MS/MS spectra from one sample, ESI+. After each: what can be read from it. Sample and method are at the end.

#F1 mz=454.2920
OTHER PEAKS (0-20%): [85.102, 87.100, 109.097, 123.119, 168.101, 239.236, 282.272, 311.257, 314.279, 340.175, 385.193, 451.230, 452.331]
MAIN PEAKS (20-100%): [313.272 [C19H37O3+ (loss of C2H8NO4P)]]
-> Level 3: LPE 16:0 | C21H44NO7P | [M+H]+. The spectrum gives chain length, not branching or attachment site. Retention 5.7 min.

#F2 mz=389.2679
OTHER PEAKS (0-20%): [119.085, 145.101 [C11H13+], 147.116 [C11H15+], 161.132 [C12H17+], 199.150, 213.161, 307.242 [C23H31+ (loss of CH6O4)], 326.255, 335.235 [C24H31O+ (loss of 3 H2O)], 353.247 [C24H33O2+ (loss of 2 H2O)], 389.267 [C24H37O4+ (precursor)]]
MAIN PEAKS (20-100%): [325.252 [C23H33O+ (loss of CH2O2 + H2O)], 371.258 [C24H35O3+ (loss of H2O)], 372.262]
-> Ion formula C24H37O4+; adduct and structure open. Likely class: Steroids and steroid derivatives. Retention 5.2 min.

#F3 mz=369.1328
OTHER PEAKS (0-20%): [117.034 [C8H5O+], 151.040, 151.075 [C9H11O2+], 161.060 [C10H9O2+], 175.074, 178.057, 219.065 [C12H11O4+ (loss of C9H10O2)], 245.079, 253.087 [C16H13O3+ (loss of C5H8O3)], 286.114]
MAIN PEAKS (20-100%): [145.028 [C9H5O2+], 177.054 [C10H9O3+ (loss of C11H12O3)], 285.111 [C17H17O4+ (loss of C4H4O2)], 369.132 [C21H21O6+ (precursor)]]
-> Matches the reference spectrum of curcumin. Formula C21H20O6, ion [M+H]+, structure COc1cc(C=CC(=O)CC(=O)C=Cc2ccc(O)c(OC)c2)ccc1O. Could also be COc1cc(C=CC(=O)C=C(O)C=Cc2ccc(O)c(OC)c2)ccc1O. (Diarylheptanoids). Retention 5.1 min.

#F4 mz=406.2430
OTHER PEAKS (0-20%): [79.055 [C6H7+], 93.070 [C7H9+], 97.064 [C6H9O+], 107.078, 121.098, 150.135, 167.139, 209.152 [C13H21O2+ (loss of C6H15NO6)], 243.114, 269.176 [C15H25O4+ (loss of C4H11NO4)], 330.192 [C16H28NO6+ (loss of C3H8O2)], 349.194]
MAIN PEAKS (20-100%): [149.132 [C11H17+], 329.194 [C17H29O6+ (loss of C2H7NO2)]]
-> C19H36NO8+; most likely C19H32O8 as [M+NH4]+. No structure assigned. Likely class: Carboxylic acids and derivatives. Retention 5.3 min.

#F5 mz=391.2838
OTHER PEAKS (0-20%): [121.101 [C9H13+], 131.085 [C10H11+], 147.117 [C11H15+], 161.130, 199.149, 337.252 [C24H33O+ (loss of 3 H2O)]]
MAIN PEAKS (20-100%): [215.179 [C16H23+ (loss of C8H16O4)], 309.257 [C23H33+ (loss of CH6O4)], 327.266 [C23H35O+ (loss of CH2O2 + H2O)], 355.262 [C24H35O2+ (loss of 2 H2O)], 356.262, 373.274 [C24H37O3+ (loss of H2O)], 374.277, 391.286 [C24H39O4+ (precursor)]]
-> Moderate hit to 12-Ketolithocholic acid, C1C(O)CCC2(C)C1CCC1C2CC(=O)C2(C)C(C(C)CCC(=O)O)CCC12; C24H38O4 as [M+H]+. The formula is firmer than the structure. (Lipids and lipid-like molecules / Steroids and steroid derivatives). Retention 4.9 min.

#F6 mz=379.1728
OTHER PEAKS (0-20%): [135.079 [C9H11O+], 180.105, 190.831, 237.114, 238.148, 245.184, 259.129 [C14H20NaO3+ (loss of C4H8O4)], 301.161, 320.156]
MAIN PEAKS (20-100%): [121.101 [C9H13+], 177.128 [C12H17O+], 237.149 [C14H21O3+ (loss of C4H7NaO4)], 319.150 [C16H24NaO5+ (loss of C2H4O2)], 379.174 [C18H28NaO7+ (precursor)]]
-> C18H28NaO7+; most likely C18H28O7 as [M+Na]+. No structure assigned. Likely class: Carboxylic acids and derivatives. Retention 4.6 min.

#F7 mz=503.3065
OTHER PEAKS (0-20%): [131.070 [C6H11O3+], 134.089, 178.116, 221.138 [C10H21O5+ (*CCOCCOCCOCCOCCO)], 265.163 [C12H25O6+ (*CCOCCOCCOCCOCCOCCO)], 283.175 [C12H27O7+ (*OCCOCCOCCOCCOCCOCCO)], 309.188, 327.203, 415.255, 459.279]
MAIN PEAKS (20-100%): [89.059 [C4H9O2+ (*CCOCCO)], 133.085 [C6H13O3+ (*CCOCCOCCO)], 177.112 [C8H17O4+ (*CCOCCOCCOCCO)], 503.305 [C22H47O12+ (precursor)]]
-> Level 2: undecaethylene glycol | C22H46O12 | [M+H]+ | OCCOCCOCCOCCOCCOCCOCCOCCOCCOCCOCCO. Class: Organic oxygen compounds > Organooxygen compounds. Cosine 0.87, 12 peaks. Retention 2.8 min.

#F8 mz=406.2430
OTHER PEAKS (0-20%): [93.069 [C7H9+], 95.086 [C7H11+], 107.081, 112.083, 150.136, 189.163 [C14H21+], 207.170, 267.195 [C16H27O3+ (loss of C3H9NO5)], 269.176, 330.202, 331.206, 349.201]
MAIN PEAKS (20-100%): [149.133 [C11H17+], 329.199]
-> C19H36NO8+; most likely C19H32O8 as [M+NH4]+. No structure assigned. Likely class: Carboxylic acids and derivatives. Retention 5.2 min.

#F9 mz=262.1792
OTHER PEAKS (0-20%): [134.992, 145.099, 161.071, 188.108, 190.130, 201.109, 202.120, 214.123 [C14H16NO+ (loss of C2H8O)], 230.143, 231.012, 245.171]
MAIN PEAKS (20-100%): [229.145 [C15H19NO+•], 244.168 [C16H22NO+ (loss of H2O)], 262.179 [C16H24NO2+ (precursor)]]
-> C16H24NO2+; most likely C16H23NO2 as [M+H]+. No structure assigned. Retention 5.6 min.

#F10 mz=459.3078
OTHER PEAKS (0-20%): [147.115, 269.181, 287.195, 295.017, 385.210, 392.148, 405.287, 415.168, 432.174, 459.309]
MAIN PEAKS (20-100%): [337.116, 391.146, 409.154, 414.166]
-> Unknown. Retention 5.0 min.

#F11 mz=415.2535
OTHER PEAKS (0-20%): [87.042, 90.063, 134.084, 178.117, 221.137 [C10H21O5+ (*CCOCCOCCOCCOCCO)], 265.160, 283.176, 327.201 [C14H31O8+ (*OCCOCCOCCOCCOCCOCCOCCO)], 371.236, 413.200]
MAIN PEAKS (20-100%): [89.060 [C4H9O2+ (*CCOCCO)], 133.085 [C6H13O3+ (*CCOCCOCCO)], 177.112 [C8H17O4+ (*CCOCCOCCOCCO)], 415.251 [C18H39O10+ (precursor)]]
-> Level 2: Nonaethylene glycol | C18H38O10 | [M+H]+ | OCCOCCOCCOCCOCCOCCOCCOCCOCCO. Class: Organic oxygen compounds > Organooxygen compounds. Retention 2.7 min.

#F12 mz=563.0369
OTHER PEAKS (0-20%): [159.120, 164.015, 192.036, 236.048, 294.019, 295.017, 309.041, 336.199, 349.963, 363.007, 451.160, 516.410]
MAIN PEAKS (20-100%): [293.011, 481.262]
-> Unassigned. Retention 2.6 min.

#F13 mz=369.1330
OTHER PEAKS (0-20%): [117.033 [C8H5O+], 149.060 [C9H9O2+], 151.075 [C9H11O2+], 161.059 [C10H9O2+], 175.075 [C11H11O2+ (loss of C10H10O4)], 178.057, 219.063, 245.082 [C14H13O4+ (loss of C7H8O2)], 253.085 [C16H13O3+ (loss of C5H8O3)], 286.113]
MAIN PEAKS (20-100%): [145.028 [C9H5O2+], 177.054 [C10H9O3+ (loss of C11H12O3)], 285.112 [C17H17O4+ (loss of C4H4O2)], 369.133 [C21H21O6+ (precursor)]]
-> [M+H]+ of curcumin (C21H20O6); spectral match. COc1cc(C=CC(=O)CC(=O)C=Cc2ccc(O)c(OC)c2)ccc1O The isomer COc1cc(C=CC(=O)C=C(O)C=Cc2ccc(O)c(OC)c2)ccc1O fits about as well. Belongs to Diarylheptanoids. Retention 5.1 min.

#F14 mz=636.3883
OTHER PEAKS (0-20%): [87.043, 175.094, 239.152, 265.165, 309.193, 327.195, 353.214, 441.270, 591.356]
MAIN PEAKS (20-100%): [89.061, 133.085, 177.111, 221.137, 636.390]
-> No annotation. Retention 3.1 min.

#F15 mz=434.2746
OTHER PEAKS (0-20%): [81.068, 83.085 [C6H11+], 95.084 [C7H11+], 151.159, 355.249 [C20H35O5+ (loss of CH5NO3)], 358.209]
MAIN PEAKS (20-100%): [93.070 [C7H9+], 121.100, 135.115 [C10H15+], 177.164 [C13H21+], 217.194 [C16H25+], 237.179, 297.203, 357.228 [C19H33O6+ (loss of C2H7NO2)]]
-> C21H40NO8+; most likely C21H36O8 as [M+NH4]+. No structure assigned. Likely class: Carboxylic acids and derivatives. Retention 5.7 min.
Possible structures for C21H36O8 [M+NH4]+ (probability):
  [7-acetyloxy-4,4-bis(3-acetyloxypropyl)heptyl] acetate, CC(=O)OCCCC(CCCOC(C)=O)(CCCOC(C)=O)CCCOC(C)=O (7%)
  [(2S,3S,4R)-2,3,4-triacetyloxytridecyl] acetate, CCCCCCCCCC(OC(C)=O)C(OC(C)=O)C(COC(C)=O)OC(C)=O (5%)
  none of these (88%)

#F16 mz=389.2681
OTHER PEAKS (0-20%): [145.101 [C11H13+], 147.116 [C11H15+], 159.117, 199.147 [C15H19+ (loss of C9H18O4)], 211.148, 213.163 [C16H21+ (loss of C8H16O4)], 307.240 [C23H31+ (loss of CH6O4)], 326.255, 335.235 [C24H31O+ (loss of 3 H2O)], 353.248 [C24H33O2+ (loss of 2 H2O)], 389.269 [C24H37O4+ (precursor)]]
MAIN PEAKS (20-100%): [325.252 [C23H33O+ (loss of CH2O2 + H2O)], 371.257 [C24H35O3+ (loss of H2O)], 372.261]
-> Ion formula C24H37O4+; adduct and structure open. Likely class: Steroids and steroid derivatives. Retention 5.1 min.

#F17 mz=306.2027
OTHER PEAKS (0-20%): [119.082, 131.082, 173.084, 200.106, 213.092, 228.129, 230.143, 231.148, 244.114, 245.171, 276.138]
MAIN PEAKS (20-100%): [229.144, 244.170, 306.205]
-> Unassigned. Retention 5.6 min.

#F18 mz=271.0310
OTHER PEAKS (0-20%): [92.050 [C6H6N+ (*c1ccc(N)cc1)], 108.044 [C6H6NO+ (loss of C3H5N3OS2)], 116.027 [C3H6N3S+ (loss of C6H5NO2S)], 157.012]
MAIN PEAKS (20-100%): [156.011 [C6H6NO2S+ (*S(=O)(=O)c1ccc(N)cc1)], 271.031 [C9H11N4O2S2+ (precursor)]]
-> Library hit: sulfamethizole; C9H10N4O2S2; [M+H]+; c1(S(=O)(=O)Nc2nnc(C)s2)ccc(N)cc1. No standard was run, so an isomer is possible. (Benzenoids / Benzene and substituted derivatives). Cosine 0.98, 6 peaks. Retention 2.5 min.

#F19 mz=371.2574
OTHER PEAKS (0-20%): [145.026, 161.060 [C10H9O2+], 197.128, 199.146, 201.163 [C15H21+ (loss of C9H14O3)], 326.255, 369.134]
MAIN PEAKS (20-100%): [145.100 [C11H13+], 147.116 [C11H15+], 177.055 [C10H9O3+ (loss of C14H26)], 285.110, 325.252 [C23H33O+ (loss of CH2O2)], 353.246 [C24H33O2+ (loss of H2O)], 371.258 [C24H35O3+ (precursor)]]
-> Ion formula C24H35O3+; adduct and structure open. Likely class: Steroids and steroid derivatives. Retention 5.1 min.

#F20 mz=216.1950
OTHER PEAKS (0-20%): [95.084, 99.081 [C6H11O+ (loss of C6H15NO)], 156.175 [C10H22N+ (loss of C2H4O2)], 160.087, 176.103, 195.012, 198.084, 198.185 [C12H24NO+ (loss of H2O)], 201.100]
MAIN PEAKS (20-100%): [174.184 [C10H24NO+ (loss of C2H2O)], 216.195 [C12H26NO2+ (precursor)]]
-> C12H26NO2+; most likely C12H25NO2 as [M+H]+. No structure assigned. Likely class: Carboxylic acids and derivatives. Retention 4.5 min.
Possible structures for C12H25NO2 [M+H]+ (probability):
  CCCCCCCCN(CCO)C(C)=O (in silico) (20%)
  none of these (80%)

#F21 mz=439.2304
OTHER PEAKS (0-20%): [95.084, 107.084, 121.101 [C9H13+], 177.163 [C13H21+], 259.167 [C15H24NaO2+ (loss of C6H12O6)], 317.211 [C20H29O3+ (loss of CH7NaO5)], 319.188, 320.188, 377.233, 379.209 [C19H32NaO6+ (loss of C2H4O2)], 380.216, 423.340, 437.252]
MAIN PEAKS (20-100%): [439.230 [C21H36NaO8+ (precursor)]]
-> C21H36NaO8+; most likely C21H36O8 as [M+Na]+. No structure assigned. Likely class: Carboxylic acids and derivatives. Retention 5.7 min.

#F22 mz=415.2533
OTHER PEAKS (0-20%): [87.044 [C4H7O2+], 90.062, 134.087, 178.113, 195.122 [C8H19O5+ (*OCCOCCOCCOCCO)], 221.136, 265.168, 309.187, 327.200 [C14H31O8+ (*OCCOCCOCCOCCOCCOCCOCCO)], 371.230]
MAIN PEAKS (20-100%): [89.060 [C4H9O2+ (*CCOCCO)], 133.085 [C6H13O3+ (*CCOCCOCCO)], 177.112 [C8H17O4+ (*CCOCCOCCOCCO)], 415.253 [C18H39O10+ (precursor)]]
-> [M+H]+, C18H38O10, OCCOCCOCCOCCOCCOCCOCCOCCOCCO, Nonaethylene glycol [level 2]. Class: Organooxygen compounds. Retention 2.6 min.

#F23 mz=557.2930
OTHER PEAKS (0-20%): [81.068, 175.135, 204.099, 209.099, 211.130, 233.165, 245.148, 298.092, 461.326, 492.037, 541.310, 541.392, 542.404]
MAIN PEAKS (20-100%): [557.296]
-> No annotation. Retention 4.7 min.

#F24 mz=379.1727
OTHER PEAKS (0-20%): [87.046, 93.069 [C7H9+], 122.105, 177.127 [C12H17O+], 241.143 [C13H21O4+ (loss of C5H7NaO3)], 242.143, 261.148 [C16H21O3+ (loss of C2H7NaO4)], 302.176, 321.167]
MAIN PEAKS (20-100%): [121.101 [C9H13+], 237.147, 301.165 [C15H25O6+ (loss of C3H3NaO)], 319.150 [C16H24NaO5+ (loss of C2H4O2)], 379.172 [C18H28NaO7+ (precursor)]]
-> C18H28NaO7+; most likely C18H28O7 as [M+Na]+. No structure assigned. Likely class: Carboxylic acids and derivatives. Retention 4.6 min.

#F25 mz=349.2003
OTHER PEAKS (0-20%): [119.087, 197.133 [C15H17+ (loss of C5H12O5)], 211.149, 229.193 [C17H25+ (loss of C3H4O5)], 258.194, 286.191, 332.192]
MAIN PEAKS (20-100%): [239.179 [C18H23+ (loss of C2H6O5)], 257.189 [C18H25O+ (loss of C2H4O4)], 285.185 [C19H25O2+ (loss of CH2O2 + H2O)], 303.195 [C19H27O3+ (loss of CH2O2)], 304.200, 331.190 [C20H27O4+ (loss of H2O)], 349.199 [C20H29O5+ (precursor)]]
-> C20H29O5+; most likely C20H28O5 as [M+H]+. No structure assigned. Retention 3.7 min.
Possible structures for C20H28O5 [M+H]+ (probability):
  Gibberellin A53, C=C1CC23CC1(O)CCC2C1(C)CCCC(C)(C(=O)O)C1C3C(=O)O (8%)
  C=C1CC23CC1CCC2C1(CO)CCCC(C)(C(=O)O)C1C3C(=O)O (6%)
  CC1(C(=O)O)CCCC2(C)C1C(C(=O)O)C13CC(CCC21)C1(CO1)C3 (3%)
  none of these (83%)

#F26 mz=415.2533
OTHER PEAKS (0-20%): [87.044 [C4H7O2+], 90.065, 107.069 [C4H11O3+ (*OCCOCCO)], 131.070 [C6H11O3+], 134.088, 221.137 [C10H21O5+ (*CCOCCOCCOCCOCCO)], 265.164 [C12H25O6+ (*CCOCCOCCOCCOCCOCCO)], 283.175 [C12H27O7+ (*OCCOCCOCCOCCOCCOCCO)], 327.202 [C14H31O8+ (*OCCOCCOCCOCCOCCOCCOCCO)], 371.225 [C16H35O9+ (loss of C2H4O)]]
MAIN PEAKS (20-100%): [89.060 [C4H9O2+ (*CCOCCO)], 133.086 [C6H13O3+ (*CCOCCOCCO)], 177.111 [C8H17O4+ (*CCOCCOCCOCCO)], 415.253 [C18H39O10+ (precursor)]]
-> Putatively Nonaethylene glycol (C18H38O10, [M+H]+): OCCOCCOCCOCCOCCOCCOCCOCCOCCO Regioisomers cannot be ruled out by MS2. Belongs to Organooxygen compounds. Retention 2.6 min.

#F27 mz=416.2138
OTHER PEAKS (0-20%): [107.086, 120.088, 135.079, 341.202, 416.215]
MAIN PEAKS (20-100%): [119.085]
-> Unassigned. Retention 5.2 min.

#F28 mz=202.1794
OTHER PEAKS (0-20%): [84.950, 87.047, 135.052, 156.174 [C10H22N+ (loss of CH2O2)], 175.189, 184.169 [C11H22NO+ (loss of H2O)], 185.175, 194.994]
MAIN PEAKS (20-100%): [174.185 [C10H24NO+ (loss of CO)], 202.180 [C11H24NO2+ (precursor)]]
-> C11H24NO2+; most likely C11H23NO2 as [M+H]+. No structure assigned. Retention 4.4 min.
Possible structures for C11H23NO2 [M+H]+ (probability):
  CCCCCCCCN(C=O)CCO (in silico) (18%)
  none of these (82%)

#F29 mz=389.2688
OTHER PEAKS (0-20%): [145.101 [C11H13+], 147.117 [C11H15+], 165.125, 197.132 [C15H17+ (loss of C9H20O4)], 211.148 [C16H19+ (loss of C8H18O4)], 213.163 [C16H21+ (loss of C8H16O4)], 229.162, 307.244, 326.253, 335.236 [C24H31O+ (loss of 3 H2O)], 353.249 [C24H33O2+ (loss of 2 H2O)], 372.256]
MAIN PEAKS (20-100%): [325.252 [C23H33O+ (loss of CH2O2 + H2O)], 371.256 [C24H35O3+ (loss of H2O)]]
-> Ion formula C24H37O4+; adduct and structure open. Likely class: Steroids and steroid derivatives. Retention 5.1 min.

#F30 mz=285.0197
OTHER PEAKS (0-20%): [92.049 [C6H6N+ (*c1ccc(N)cc1)], 108.044 [C6H6NO+ (loss of C4H4ClN3OS)], 130.017, 157.013]
MAIN PEAKS (20-100%): [156.011 [C6H6NO2S+ (*S(=O)(=O)c1ccc(N)cc1)], 285.019 [C10H10ClN4O2S+ (precursor)]]
-> Best structure, with high confidence: Sulfachloropyridazine, Nc1ccc(S(=O)(=O)Nc2ccc(Cl)nn2)cc1 (C10H9ClN4O2S, [M+H]+). Likely class: Benzene and substituted derivatives. Retention 2.8 min.
Possible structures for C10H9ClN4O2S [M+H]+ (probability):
  Sulfachloropyridazine, Nc1ccc(S(=O)(=O)Nc2ccc(Cl)nn2)cc1 (90%)
  Sulfaclozine, Nc1ccc(S(=O)(=O)Nc2cncc(Cl)n2)cc1 (4%)
  none of these (6%)

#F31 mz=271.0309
OTHER PEAKS (0-20%): [92.049 [C6H6N+ (*c1ccc(N)cc1)], 108.044 [C6H6NO+ (loss of C3H5N3OS2)], 109.046, 120.056, 157.012]
MAIN PEAKS (20-100%): [156.010 [C6H6NO2S+ (*S(=O)(=O)c1ccc(N)cc1)], 271.030 [C9H11N4O2S2+ (precursor)]]
-> C9H10N4O2S2, seen as [M+H]+. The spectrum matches sulfamethizole, Nc1ccc(S(=O)(=O)Nc2nnc(C)s2)cc1 (MSI level 2). (Benzenoids > Benzene and substituted derivatives). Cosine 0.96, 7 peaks. Retention 2.5 min.

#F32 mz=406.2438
OTHER PEAKS (0-20%): [79.055 [C6H7+], 81.071 [C6H9+], 93.070 [C7H9+], 107.087, 150.136, 151.145, 167.142 [C11H19O+], 189.169, 269.179, 270.177, 327.214, 330.204]
MAIN PEAKS (20-100%): [149.132 [C11H17+], 329.197 [C17H29O6+ (loss of C2H7NO2)]]
-> C19H36NO8+; most likely C19H32O8 as [M+NH4]+. No structure assigned. Likely class: Carboxylic acids and derivatives. Retention 5.2 min.

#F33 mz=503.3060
OTHER PEAKS (0-20%): [87.044 [C4H7O2+], 131.070 [C6H11O3+], 221.138 [C10H21O5+ (*CCOCCOCCOCCOCCO)], 239.149 [C10H23O6+ (*OCCOCCOCCOCCOCCO)], 265.162 [C12H25O6+ (*CCOCCOCCOCCOCCOCCO)], 309.191, 327.200 [C14H31O8+ (*OCCOCCOCCOCCOCCOCCOCCO)], 353.214, 371.231, 459.279]
MAIN PEAKS (20-100%): [89.060 [C4H9O2+ (*CCOCCO)], 133.085 [C6H13O3+ (*CCOCCOCCO)], 177.112 [C8H17O4+ (*CCOCCOCCOCCO)], 503.306 [C22H47O12+ (precursor)]]
-> C22H46O12, seen as [M+H]+. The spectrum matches undecaethylene glycol, OCCOCCOCCOCCOCCOCCOCCOCCOCCOCCOCCO (MSI level 2). Regioisomers cannot be ruled out by MS2. (Organic oxygen compounds / Organooxygen compounds). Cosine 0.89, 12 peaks. Retention 2.8 min.

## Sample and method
Organism: Homo sapiens
Mass spectrometer: maXis
Study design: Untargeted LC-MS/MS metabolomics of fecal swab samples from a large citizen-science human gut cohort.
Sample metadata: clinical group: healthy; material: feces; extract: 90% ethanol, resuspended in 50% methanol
Project: AmericanGut3K dataset
